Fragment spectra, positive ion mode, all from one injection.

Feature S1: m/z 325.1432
(251.0702 1000)(C16H11O3+) (223.0753 869)(C15H11O2+) (195.0805 318)(C14H11O+) (167.0855 314)(C13H11+) (233.0597 193) (209.1172 140)(C12H17O3+) (237.1119 125)(C13H17O4+) (279.1013 120)(C18H15O3+) (179.0856 50)(C14H11+) (178.0777 35) (205.0636 33) (177.0698 28) (269.1378 24)
Identity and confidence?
The ion is C20H21O4+. Retention time: 10.2 min.

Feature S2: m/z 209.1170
(209.1170 1000)(C12H17O3+ precursor) (111.0444 318)(C6H7O2+) (181.1222 275)(C11H17O2+) (153.0547 271)(C8H9O3+) (191.1064 256)(C12H15O2+) (125.0599 213)(C7H9O2+) (163.1116 143)(C11H15O+) (83.0496 133)(C5H7O+) (109.0286 103)(C6H5O2+) (107.0858 93)(C8H11+) (121.1013 90)(C9H13+) (93.0702 89)(C7H9+) (149.0957 78)(C10H13O+) (97.0650 66)(C6H9O+) (107.0491 63)(C7H7O+) (135.1168 63)(C10H15+) (135.0443 51)(C8H7O2+) (145.1006 48)(C11H13+) (109.1015 46)(C8H13+) (81.0702 46)(C6H9+) (95.0857 46)(C7H11+) (95.0495 45)(C6H7O+)
Identity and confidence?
The ion is C12H17O3+. Retention time: 10.1 min.

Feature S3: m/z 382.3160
(89.0602 1000)(C4H9O2+) (133.0860 585)(C6H13O3+) (239.1487 334)(C10H23O6+) (365.2902 286)(C19H41O6+) (85.1017 177)(C6H13+) (177.1124 108)(C8H17O4+) (151.0967 63)(C6H15O4+) (95.0860 49)(C7H11+) (364.2989 45) (359.0286 41) (215.2007 38) (81.0707 37) (109.1015 36) (121.1014 35) (107.0857 35) (347.2215 33) (195.1227 31) (147.1172 30) (83.0860 29) (329.2118 29) (315.1943 28) (159.1168 26)
Best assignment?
C19H44NO6+; most likely C19H40O6 as [M+NH4]+. No structure assigned. Class: Organooxygen compounds. Retention time: 10.0 min.
Chance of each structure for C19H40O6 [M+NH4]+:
- 3,6,9,12,15-Pentaoxatetracosan-1-ol, CCCCCCCCCOCCOCCOCCOCCOCCO, p=0.30
- CC(C)CCCCCCOCCOCCOCCOCCOCCO, p=0.05
- CCCCCC(C)CCOCCOCCOCCOCCOCCO, p=0.03
- something else, p=0.62

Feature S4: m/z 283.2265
(265.2171 1000)(C17H29O2+) (223.0945 963) (95.0860 879)(C7H11+) (81.0705 771)(C6H9+) (109.1016 752)(C8H13+) (107.0859 670)(C8H11+) (223.1483 636) (121.1016 632)(C9H13+) (265.1942 551) (195.1174 514) (149.0960 510)(C10H13O+) (135.1170 493)(C10H15+) (181.1010 453) (83.0862 440)(C6H11+) (133.1011 428)(C10H13+) (93.0703 424)(C7H9+) (265.1583 400) (123.1173 383)(C9H15+) (195.1017 366) (123.0808 350)(C8H11O+) (209.1326 332) (97.0652 325)(C6H9O+)
Identity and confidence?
The ion is C17H31O3+. Retention time: 10.3 min.

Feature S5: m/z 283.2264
(109.1015 1000)(C8H13+) (265.2165 691)(C17H29O2+) (268.9783 673) (95.0860 657)(C7H11+) (81.0704 443)(C6H9+) (121.1013 327)(C9H13+) (107.0858 321)(C8H11+) (149.1327 265)(C11H17+) (135.1168 259)(C10H15+) (123.1168 252)(C9H15+) (83.0860 236)(C6H11+) (123.0805 203)(C8H11O+) (283.2267 203)(C17H31O3+ precursor) (93.0702 202)(C7H9+) (119.0856 183)(C9H11+) (85.0651 162)(C5H9O+) (133.1013 157)(C10H13+) (97.0654 150)(C6H9O+) (159.1171 148) (189.1643 146)(C14H21+) (125.0963 142)(C8H13O+) (137.0963 140)(C9H13O+)
Best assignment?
The ion is C17H31O3+. Retention time: 10.0 min.

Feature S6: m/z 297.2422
(109.1015 1000)(C8H13+) (279.2314 902) (95.0860 477)(C7H11+) (149.1325 397)(C11H17+) (137.0961 389)(C9H13O+) (280.2349 308) (81.0704 302)(C6H9+) (121.1014 277)(C9H13+) (123.1170 272)(C9H15+) (135.1168 235)(C10H15+) (233.2263 233)(C17H29+) (107.0858 206)(C8H11+) (139.1117 200)(C9H15O+) (261.2208 186)(C18H29O+) (137.1327 166)(C10H17+) (127.1119 152)(C8H15O+) (203.1795 149)(C15H23+) (83.0861 141)(C6H11+) (111.0808 132)(C7H11O+) (93.0702 123)(C7H9+) (243.2103 122)(C18H27+) (97.1014 121)(C7H13+)
Annotation?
The ion is C18H33O3+. Retention time: 10.2 min.

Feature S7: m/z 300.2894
(282.2789 1000)(C18H36NO+) (83.0861 238)(C6H11+) (247.2415 238)(C18H31+) (265.2518 229) (95.0860 223)(C7H11+) (97.1017 188)(C7H13+) (109.1015 170)(C8H13+) (81.0706 167)(C6H9+) (135.1170 160)(C10H15+) (121.1013 120)(C9H13+) (111.1171 115)(C8H15+) (149.1326 114)(C11H17+) (265.2196 107) (111.0806 107)(C7H11O+) (228.2326 97)(C14H30NO+) (114.0914 97)(C6H12NO+) (107.0857 94)(C8H11+) (89.0604 86) (128.1071 84)(C7H14NO+) (123.1171 81)(C9H15+) (97.0651 80)(C6H9O+) (93.0703 78)(C7H9+)
Identity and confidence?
The ion is C18H38NO2+. Retention time: 10.2 min.

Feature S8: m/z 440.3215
(103.0393 1000)(C4H7O3+) (89.0602 580)(C4H9O2+) (173.1536 548)(C10H21O2+) (115.1120 284)(C7H15O+) (103.0757 265)(C5H11O2+) (117.0912 264)(C6H13O2+) (147.1016 246)(C7H15O3+) (85.1017 195)(C6H13+) (133.0860 175)(C6H13O3+) (87.0446 173)(C4H7O2+) (215.2007 104)(C13H27O2+) (297.1539 98) (131.0703 85)(C6H11O3+) (147.0653 80)(C6H11O4+) (177.1123 75)(C8H17O4+) (423.3333 55) (251.1487 55)(C11H23O6+) (259.2269 50)(C15H31O3+) (423.2930 50) (163.0966 47)(C7H15O4+) (175.0968 47)(C8H15O4+) (165.1123 40)(C7H17O4+)
Identity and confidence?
C21H46NO8+; most likely C21H42O8 as [M+NH4]+. No structure assigned. Retention time: 10.0 min.
Chance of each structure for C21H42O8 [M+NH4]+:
- CCCCCCCCCOCCOCCOCCOCCOCCOCC(=O)O, p=0.43
- something else, p=0.57

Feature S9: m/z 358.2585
(281.2110 1000)(C17H29O3+) (309.2058 680)(C18H29O4+) (277.1796 403)(C17H25O3+) (225.1484 358)(C13H21O3+) (291.1957 325)(C18H27O3+) (249.1855 100)(C16H25O2+) (133.1011 92)(C10H13+) (109.1015 89)(C8H13+) (193.1225 76)(C12H17O2+) (221.1170 71) (95.0860 60)(C7H11+) (169.0866 54)(C9H13O3+) (341.2320 53)(C19H33O5+) (165.1275 52)(C11H17O+) (81.0704 45)(C6H9+) (137.1325 42)(C10H17+) (175.1118 40)(C12H15O+) (305.2480 39) (207.1382 38) (123.1172 38) (121.1015 36) (147.1171 35)
Which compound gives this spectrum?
The ion is C19H36NO5+. Retention time: 10.3 min.

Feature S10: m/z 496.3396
(184.0733 1000)(C5H15NO4P+) (104.1074 840)(C5H14NO+) (496.3402 209)(C24H51NO7P+ precursor) (86.0970 196)(C5H12N+) (478.3292 92)(C24H49NO6P+) (124.9999 80)(C2H6O4P+) (313.2740 28)
Which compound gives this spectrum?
LPC 16:0, C24H50NO7P, [M+H]+; lysophosphatidylcholine by its class-specific fragments. Retention time: 10.2 min.

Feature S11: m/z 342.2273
(279.1953 1000)(C17H27O3+) (275.1639 954)(C17H23O3+) (293.1745 589)(C17H25O4+) (229.1586 497)(C16H21O+) (325.2009 410)(C18H29O5+) (149.0961 375)(C10H13O+) (247.1690 303)(C16H23O2+) (311.1852 230)(C17H27O5+) (257.1534 222)(C17H21O2+) (191.1066 191) (201.1637 187)(C15H21+) (219.1016 104) (215.1429 92)(C15H19O+) (107.0858 77)(C8H11+) (231.1740 73)(C16H23O+) (165.0909 72)(C10H13O2+) (161.1326 63)(C12H17+) (223.1328 60)(C13H19O3+) (199.1482 55)(C15H19+) (233.1176 54) (187.1481 53)(C14H19+) (109.1016 52)(C8H13+)
Identity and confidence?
The ion is C18H32NO5+. Retention time: 10.0 min.

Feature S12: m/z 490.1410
(472.1308 1000)(C19H19FN9O3S+) (250.0744 138)(C10H9FN5O2+) (324.0930 133)(C13H15FN5O2S+) (116.0892 43) (174.0764 39) (118.0684 39) (92.0531 34) (226.0381 34) (91.0578 30) (456.0994 30) (382.0807 30) (308.0615 28) (343.9923 25) (359.0278 25) (134.0996 24)
Best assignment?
Level 4: C19H20FN9O4S | [M+H]+. Retention time: 10.0 min.

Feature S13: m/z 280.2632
(95.0860 1000)(C7H11+) (81.0705 905)(C6H9+) (245.2263 712)(C18H29+) (109.1015 675)(C8H13+) (263.2366 594)(C18H31O+) (83.0861 440)(C6H11+) (280.2632 405)(C18H34NO+ precursor) (133.1012 354)(C10H13+) (97.1016 338)(C7H13+) (123.1171 329)(C9H15+) (121.1014 312)(C9H13+) (147.1167 268)(C11H15+) (107.0859 262)(C8H11+) (119.0859 255)(C9H11+) (93.0704 248)(C7H9+) (161.1325 243) (135.1170 224)(C10H15+) (175.1480 184) (149.1324 174)(C11H17+) (91.0547 164)(C7H7+) (163.1483 164)(C12H19+) (79.0548 157)(C6H7+)
What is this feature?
The ion is C18H34NO+. Retention time: 10.0 min.

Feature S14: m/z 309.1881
(111.1171 1000)(C8H15+) (309.1852 160)(C18H29O2S+ precursor) (291.1963 136) (165.0911 82)(C10H13O2+) (109.1015 58)(C8H13+) (83.0860 54)(C6H11+) (95.0860 44)(C7H11+) (107.0857 41)(C8H11+) (245.1897 30) (197.0635 30) (93.0702 28) (181.0681 28) (81.0705 27) (171.1011 27) (193.1221 24) (179.1066 23) (291.2292 23) (151.1116 21) (263.1990 20) (98.9845 20)
What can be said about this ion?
Tentative composition C18H29O2S+. This ion alone may not settle the call. Retention time: 10.2 min.

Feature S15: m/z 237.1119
(209.1170 1000)(C12H17O3+) (153.0542 269)(C8H9O3+) (191.1067 243)(C12H15O2+) (111.0444 233)(C6H7O2+) (181.0493 140)(C9H9O4+) (237.1120 113)(C13H17O4+ precursor) (83.0497 109)(C5H7O+) (181.1229 105)(C11H17O2+) (135.1167 103)(C10H15+) (107.0860 102)(C8H11+) (93.0704 98)(C7H9+) (121.1015 91)(C9H13+) (125.0598 86)(C7H9O2+) (219.1751 83) (95.0861 83)(C7H11+) (81.0704 78)(C6H9+) (109.1016 73)(C8H13+) (145.1011 64)(C11H13+) (163.1117 62)(C11H15O+) (97.0651 62)(C6H9O+) (105.0703 61)(C8H9+) (119.0858 60)(C9H11+)
Which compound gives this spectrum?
The ion is C13H17O4+. Retention time: 10.1 min.

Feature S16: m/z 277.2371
(89.0602 1000) (151.0962 298)(C6H15O4+) (189.0735 222) (95.0859 198)(C7H11+) (137.0596 195) (85.1018 174)(C6H13+) (165.0545 169) (133.0858 161) (203.0892 150) (93.0702 140)(C7H9+) (107.0860 131)(C8H11+) (81.0705 129)(C6H9+) (175.0574 122) (121.1014 118)(C9H13+) (147.0439 114) (217.1039 106) (109.1017 104)(C8H13+) (161.0424 98) (135.1170 97)(C10H15+) (147.1172 90)(C11H15+) (133.1012 86)(C10H13+) (123.0806 86)(C8H11O+)
Best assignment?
C15H33O4+; most likely C15H32O4 as [M+H]+. No structure assigned. Retention time: 10.0 min.
Chance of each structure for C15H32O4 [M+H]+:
- 2-[2-(2-nonoxyethoxy)ethoxy]ethanol, CCCCCCCCCOCCOCCOCCO, p=0.16
- something else, p=0.84

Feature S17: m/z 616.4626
(89.0602 1000)(C4H9O2+) (133.0860 532)(C6H13O3+) (85.1018 201)(C6H13+) (177.1121 144)(C8H17O4+) (117.0912 125)(C6H13O2+) (87.0446 74)(C4H7O2+) (229.2161 59)(C14H29O2+) (599.4360 36)(C30H63O11+) (221.1387 33)(C10H21O5+) (273.2427 33)(C16H33O3+) (83.0860 29)(C6H11+) (99.1171 28)(C7H15+) (175.0963 26)(C8H15O4+) (131.0702 26)(C6H11O3+) (616.4547 24) (318.2394 23) (459.2802 23)
What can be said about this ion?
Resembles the [M+NH4]+ spectrum of Polidocanol (CCCCCCCCCCCCOCCOCCOCCOCCOCCOCCOCCOCCOCCO, m/z 600.4681); the precursor differs by +O. Ion C30H66NO11+, neutral C30H62O11. Probably an extra oxygen (hydroxylated or oxidized form); the site is not known. The formula is firmer than the structure. Retention time: 10.3 min.

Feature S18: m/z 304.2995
(304.2997 1000)(C21H38N+ precursor) (91.0547 454)(C7H7+) (212.2372 260)(C14H30N+) (187.1480 13) (119.0859 11) (81.0706 11) (121.1013 10) (109.1012 10)
Annotation?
The ion is C21H38N+. Retention time: 10.1 min.

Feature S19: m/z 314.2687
(297.2422 1000)(C18H33O3+) (95.0860 729)(C7H11+) (175.1482 615) (85.0653 536)(C5H9O+) (228.1957 512)(C13H26NO2+) (109.1015 480)(C8H13+) (177.1638 467) (212.2008 427)(C13H26NO+) (81.0705 363)(C6H9+) (195.1744 360)(C13H23O+) (193.1588 339) (97.1017 338)(C7H13+) (210.1850 302)(C13H24NO+) (83.0861 291)(C6H11+) (121.1014 245)(C9H13+) (296.2582 233)(C18H34NO2+) (135.1167 181)(C10H15+) (107.0859 172)(C8H11+) (133.1011 168)(C10H13+) (242.2113 151)(C14H28NO2+) (93.0704 150)(C7H9+) (119.0857 149)(C9H11+)
What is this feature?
The ion is C18H36NO3+. Retention time: 10.1 min.

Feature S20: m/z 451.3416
(261.1847 1000)(C17H25O2+) (133.1013 766)(C10H13+) (187.1482 622)(C14H19+) (107.0859 602)(C8H11+) (93.0704 542)(C7H9+) (121.1013 525)(C9H13+) (95.0860 505)(C7H11+) (81.0705 488)(C6H9+) (279.1954 456)(C17H27O3+) (109.1015 401)(C8H13+) (147.1167 394)(C11H15+) (119.0856 361)(C9H11+) (135.1168 338)(C10H15+) (243.1736 323) (145.1009 307)(C11H13+) (215.1791 298)(C16H23+) (123.1171 272)(C9H15+) (149.1326 269)(C11H17+) (131.0851 257)(C10H11+) (105.0702 252)(C8H9+) (159.1168 250)(C12H15+) (91.0543 233)(C7H7+)
Identity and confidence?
The ion is C27H47O5+. Retention time: 10.2 min.

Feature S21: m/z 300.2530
(265.2161 1000)(C17H29O2+) (283.2265 484)(C17H31O3+) (127.1119 406)(C8H15O+) (156.1383 405)(C9H18NO+) (109.1015 370)(C8H13+) (95.0859 337)(C7H11+) (139.1118 311)(C9H15O+) (135.1168 257)(C10H15+) (219.2106 197)(C16H27+) (173.1175 189)(C9H17O3+) (172.1330 177)(C9H18NO2+) (123.1170 166)(C9H15+) (81.0706 158)(C6H9+) (121.1012 157)(C9H13+) (229.1959 150)(C17H25+) (155.1065 150)(C9H15O2+) (247.2056 150)(C17H27O+) (137.0961 143)(C9H13O+) (97.1016 117)(C7H13+) (83.0860 107)(C6H11+) (111.1172 96)(C8H15+) (107.0858 91)(C8H11+)
Which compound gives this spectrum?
The ion is C17H34NO3+. Retention time: 10.0 min.

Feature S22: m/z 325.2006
(209.1171 1000)(C12H17O3+) (237.1120 881)(C13H17O4+) (269.1381 169)(C14H21O5+) (153.0546 85)(C8H9O3+) (293.1745 61)(C17H25O4+) (191.1065 60)(C12H15O2+) (111.0443 58)(C6H7O2+) (181.0494 51)(C9H9O4+) (325.2009 37)(C18H29O5+ precursor) (181.1221 32) (219.1013 32) (251.1275 27) (115.0392 27)
Annotation?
Tentative composition C18H29O5+. Retention time: 10.1 min.

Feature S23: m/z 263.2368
(263.2370 1000)(C18H31O+ precursor) (95.0860 765)(C7H11+) (81.0705 752)(C6H9+) (109.1015 472)(C8H13+) (245.2264 377)(C18H29+) (123.1170 260)(C9H15+) (121.1014 221)(C9H13+) (133.1012 193)(C10H13+) (147.1167 174)(C11H15+) (93.0705 167)(C7H9+) (135.1165 148)(C10H15+) (161.1325 143)(C12H17+) (107.0857 140)(C8H11+) (119.0858 121)(C9H11+) (175.1483 118)(C13H19+) (79.0549 117)(C6H7+) (149.1327 116)(C11H17+) (91.0547 111)(C7H7+) (163.1481 110)(C12H19+) (83.0861 101)(C6H11+) (105.0703 95)(C8H9+) (137.1322 86)(C10H17+)
What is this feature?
The ion is C18H31O+. Retention time: 10.1 min.

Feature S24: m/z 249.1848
(249.1846 1000)(C16H25O2+ precursor) (213.1636 341)(C16H21+) (231.1741 200)(C16H23O+) (133.1013 171)(C10H13+) (107.0858 140)(C8H11+) (203.1795 137)(C15H23+) (163.1481 132)(C12H19+) (147.1169 130)(C11H15+) (189.1638 130)(C14H21+) (95.0860 112)(C7H11+) (173.1324 108)(C13H17+) (161.1326 91)(C12H17+) (121.1013 84)(C9H13+) (171.1166 83)(C13H15+) (207.1741 83)(C14H23O+) (165.1275 79)(C11H17O+) (109.1015 78)(C8H13+) (177.1635 75)(C13H21+) (221.1900 75)(C15H25O+) (81.0705 73)(C6H9+) (93.0702 61)(C7H9+) (145.1009 59)(C11H13+)
Identity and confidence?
The ion is C16H25O2+. Retention time: 9.9 min.

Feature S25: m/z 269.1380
(209.1171 1000)(C12H17O3+) (237.1120 405)(C13H17O4+) (153.0546 122)(C8H9O3+) (111.0443 91)(C6H7O2+) (191.1065 78)(C12H15O2+) (181.1221 52)(C11H17O2+) (115.0392 51)(C5H7O3+) (181.0494 48)(C9H9O4+) (163.1116 33) (219.1014 28) (125.0598 27) (251.2003 25) (269.1353 25) (251.1267 22)
Annotation?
The ion is C14H21O5+. Retention time: 10.1 min.

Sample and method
Source given for the study: environmental samples
Acquired on: Q Exactive
Preparation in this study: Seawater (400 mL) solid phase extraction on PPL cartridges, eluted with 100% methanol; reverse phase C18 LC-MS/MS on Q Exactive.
Method: C18 reverse phase, Q Exactive
Setting: reef
Depth (m): 10
Material: seawater dissolved organic matter
Extract: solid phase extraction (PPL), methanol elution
Study: DOM samples from Aruba 2019
